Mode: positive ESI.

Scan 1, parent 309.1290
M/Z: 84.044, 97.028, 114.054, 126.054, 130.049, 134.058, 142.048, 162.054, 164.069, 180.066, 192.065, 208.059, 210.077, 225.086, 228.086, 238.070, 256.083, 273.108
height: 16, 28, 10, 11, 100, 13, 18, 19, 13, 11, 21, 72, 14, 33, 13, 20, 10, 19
label: C4H6NO+, C5H5O2+, C5H8NO2+, C6H8NO2+, C5H8NO3+, -, -, C9H8NO2+, C9H10NO2+, C9H10NO3+, C10H10NO3+, C10H10NO4+, C10H12NO4+, C10H13N2O4+, C10H14NO5+, C11H12NO5+, C11H14NO6+, C11H17N2O6+
Interpretation: Likely formula C11H20N2O8 ([M+H]+, ion C11H21N2O8+). Likely class: Carboxylic acids and derivatives. Eluted at 0.3 min.
Candidates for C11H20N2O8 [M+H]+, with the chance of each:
NC(=O)CCC(NCC(=O)C(O)C(O)C(O)CO)C(=O)O (45%)
NC(=O)CCC(NC(C=O)C(O)C(O)C(O)CO)C(=O)O (in silico) (3%)
none of these (52%)

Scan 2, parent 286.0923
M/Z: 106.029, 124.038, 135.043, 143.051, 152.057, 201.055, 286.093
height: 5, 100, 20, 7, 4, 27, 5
label: C6H4NO+, C6H6NO2+, C8H7O2+, -, -, -, C12H16NO7+ precursor
Interpretation: Likely formula C12H15NO7 ([M+H]+, ion C12H16NO7+). Eluted at 0.4 min.
Candidates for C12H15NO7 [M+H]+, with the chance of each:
Buchananine, O=C(OCC1OC(O)C(O)C(O)C1O)c1cccnc1 (25%)
O=C(OC1OC(CO)C(O)C(O)C1O)c1cccnc1 (in silico) (3%)
none of these (72%)

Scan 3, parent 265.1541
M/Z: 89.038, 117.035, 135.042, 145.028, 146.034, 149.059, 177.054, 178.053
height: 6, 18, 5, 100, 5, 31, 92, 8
label: C7H5+, -, -, C9H5O2+, -, C9H9O2+ from *C=Cc1ccc(O)c(OC)c1, C10H9O3+ feruloyl acylium, -
Interpretation: Neutral formula C14H20N2O3 ([M+H]+); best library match Feruloylputrescine, SMILES COc1cc(C=CC(=O)NCCCCN)ccc1O. Stereochemistry is not determined. (Phenylpropanoids and polyketides / Cinnamic acids and derivatives). Eluted at 1.1 min.

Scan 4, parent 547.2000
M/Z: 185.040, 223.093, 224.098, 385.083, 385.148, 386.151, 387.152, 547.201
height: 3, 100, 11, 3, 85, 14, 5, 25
label: -, C10H16NaO4+, -, -, -, -, -, C22H36NaO14+ precursor
Interpretation: Likely formula C22H36O14 ([M+Na]+, ion C22H36NaO14+). Eluted at 3.4 min.

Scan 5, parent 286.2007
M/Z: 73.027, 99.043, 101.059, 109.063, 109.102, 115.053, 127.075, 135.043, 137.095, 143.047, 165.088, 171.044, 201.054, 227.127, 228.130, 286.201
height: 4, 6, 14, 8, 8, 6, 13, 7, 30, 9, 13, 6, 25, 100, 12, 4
label: C3H5O2+, -, C5H9O2+, -, C8H13+, C9H7+, C7H11O2+, C8H7O2+, C9H13O+, -, -, -, -, C12H19O4+, -, C15H28NO4+ precursor
Interpretation: The ion is C15H28NO4+. Eluted at 3.7 min.

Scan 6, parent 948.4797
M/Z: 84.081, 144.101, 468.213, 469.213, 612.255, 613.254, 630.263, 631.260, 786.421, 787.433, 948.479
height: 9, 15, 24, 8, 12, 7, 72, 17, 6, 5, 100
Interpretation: Unknown. Eluted at 4.6 min.

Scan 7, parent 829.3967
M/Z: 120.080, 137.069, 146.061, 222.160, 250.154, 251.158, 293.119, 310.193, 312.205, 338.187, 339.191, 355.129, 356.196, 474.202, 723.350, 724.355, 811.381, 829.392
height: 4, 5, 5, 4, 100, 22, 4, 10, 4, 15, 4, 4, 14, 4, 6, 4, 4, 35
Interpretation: No annotation. Eluted at 5.0 min.

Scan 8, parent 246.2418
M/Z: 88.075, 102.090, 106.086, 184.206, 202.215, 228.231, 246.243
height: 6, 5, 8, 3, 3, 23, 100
label: -, -, -, C12H26N+, C12H28NO+, C14H30NO+, C14H32NO2+ precursor
Interpretation: The ion is C14H32NO2+. Likely class: Fatty Acyls. Eluted at 5.0 min.

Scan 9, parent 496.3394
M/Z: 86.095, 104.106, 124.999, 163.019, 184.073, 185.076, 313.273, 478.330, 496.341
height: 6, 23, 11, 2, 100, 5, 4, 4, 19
label: C5H12N+, C5H14NO+, C2H6O4P+, -, C5H15NO4P+, -, C19H37O3+, -, C24H51NO7P+ precursor
Interpretation: [M+H]+ of LPC 16:0, C24H50NO7P (rule-based lipid annotation). Eluted at 7.0 min.

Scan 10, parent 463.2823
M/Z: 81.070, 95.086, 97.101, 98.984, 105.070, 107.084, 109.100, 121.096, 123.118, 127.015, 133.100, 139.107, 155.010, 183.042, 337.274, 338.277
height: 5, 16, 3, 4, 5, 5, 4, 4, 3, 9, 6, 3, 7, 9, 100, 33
label: C6H9+, C7H11+, -, H4O4P+, C8H9+, -, C8H13+, -, -, C2H8O4P+, C10H13+, -, C3H8O5P+, C5H12O5P+, C21H37O3+, -
Interpretation: Likely formula C23H43O7P ([M+H]+, ion C23H44O7P+). Likely class: Glycerophospholipids. Eluted at 7.5 min.
Candidates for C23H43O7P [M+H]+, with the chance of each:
CCCCCC=CCC=CCCCCCCCC(=O)OCC(O)COP(=O)(O)OCC (50%)
CCCCCC=CCC=CCCCCCCCC(=O)OCC(O)COP(=O)(OC)OC (in silico) (4%)
CCCCCC=CCC=CCCCCCCCC(=O)OC(CO)COP(=O)(O)OCC (in silico) (3%)
none of these (43%)

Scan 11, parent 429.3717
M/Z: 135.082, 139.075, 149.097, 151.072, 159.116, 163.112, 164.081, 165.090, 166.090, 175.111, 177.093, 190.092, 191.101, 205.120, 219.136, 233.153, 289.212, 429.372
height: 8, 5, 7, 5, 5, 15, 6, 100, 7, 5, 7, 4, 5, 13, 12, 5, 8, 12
label: -, C8H11O2+, C10H13O+, -, C12H15+, C11H15O+, -, C10H13O2+, -, C12H15O+, -, -, -, -, -, C15H21O2+, -, C29H49O2+ precursor
Interpretation: The ion is C29H49O2+. Eluted at 9.5 min.
Candidates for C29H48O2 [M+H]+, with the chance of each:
Cc1c(C)c2c(c(C)c1O)CCC(C)(C=CCC(C)CCCC(C)CCCC(C)C)O2 (26%)
none of these (74%)

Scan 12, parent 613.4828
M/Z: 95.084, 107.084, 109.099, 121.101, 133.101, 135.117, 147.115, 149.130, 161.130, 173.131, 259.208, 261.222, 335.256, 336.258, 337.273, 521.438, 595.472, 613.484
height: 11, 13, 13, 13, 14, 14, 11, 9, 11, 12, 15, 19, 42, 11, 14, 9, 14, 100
label: -, -, -, C9H13+, C10H13+, C10H15+, -, -, -, -, -, C18H29O+, C21H35O3+, -, C21H37O3+, C36H57O2+, C39H63O4+, C39H65O5+ precursor
Interpretation: Likely formula C39H64O5 ([M+H]+, ion C39H65O5+). Likely class: Glycerolipids. Eluted at 9.6 min.

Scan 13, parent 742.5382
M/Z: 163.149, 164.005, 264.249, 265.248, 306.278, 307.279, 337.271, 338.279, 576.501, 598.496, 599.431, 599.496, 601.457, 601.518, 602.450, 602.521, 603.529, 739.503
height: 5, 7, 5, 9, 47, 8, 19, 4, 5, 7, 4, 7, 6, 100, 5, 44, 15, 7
label: C12H19+, -, -, -, C20H36NO+, -, C21H37O3+, -, C36H66NO4+, C35H69NO4P+, -, -, C34H66O6P+, C39H69O4+, C33H65NO6P+, -, -, -
Interpretation: Level 3: PE 36:3 | C41H76NO8P | [M+H]+. Eluted at 9.7 min.

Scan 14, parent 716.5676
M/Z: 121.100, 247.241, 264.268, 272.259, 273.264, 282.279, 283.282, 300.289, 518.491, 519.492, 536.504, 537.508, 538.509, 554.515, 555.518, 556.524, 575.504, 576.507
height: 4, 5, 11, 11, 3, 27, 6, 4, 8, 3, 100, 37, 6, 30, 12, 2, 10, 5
label: -, C18H31+, C18H34N+, C16H34NO2+, -, C18H36NO+, -, C18H38NO2+, C34H64NO2+, -, C34H66NO3+, -, -, C34H68NO4+, -, -, C37H67O4+, -
Interpretation: Likely formula C40H77NO9 ([M+H]+, ion C40H78NO9+). Likely class: Sphingolipids. Eluted at 10.1 min.

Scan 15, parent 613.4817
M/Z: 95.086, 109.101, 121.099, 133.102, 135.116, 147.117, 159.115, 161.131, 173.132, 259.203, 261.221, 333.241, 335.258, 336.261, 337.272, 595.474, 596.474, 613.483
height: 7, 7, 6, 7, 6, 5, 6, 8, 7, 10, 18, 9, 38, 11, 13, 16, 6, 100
label: C7H11+, C8H13+, -, C10H13+, C10H15+, C11H15+, -, C12H17+, C13H17+, -, C18H29O+, C21H33O3+, C21H35O3+, -, C21H37O3+, C39H63O4+, -, C39H65O5+ precursor
Interpretation: Likely formula C39H64O5 ([M+H]+, ion C39H65O5+). Eluted at 10.1 min.

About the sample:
Source given for the study: food metagenome
MS platform: maXis
Preparation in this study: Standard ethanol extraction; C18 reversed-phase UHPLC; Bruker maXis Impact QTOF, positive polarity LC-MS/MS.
Material: green pepper
Extract: ethanol
Method: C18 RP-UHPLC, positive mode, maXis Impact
Study: GFOP - Food - Plate20 fruit/veg
Repository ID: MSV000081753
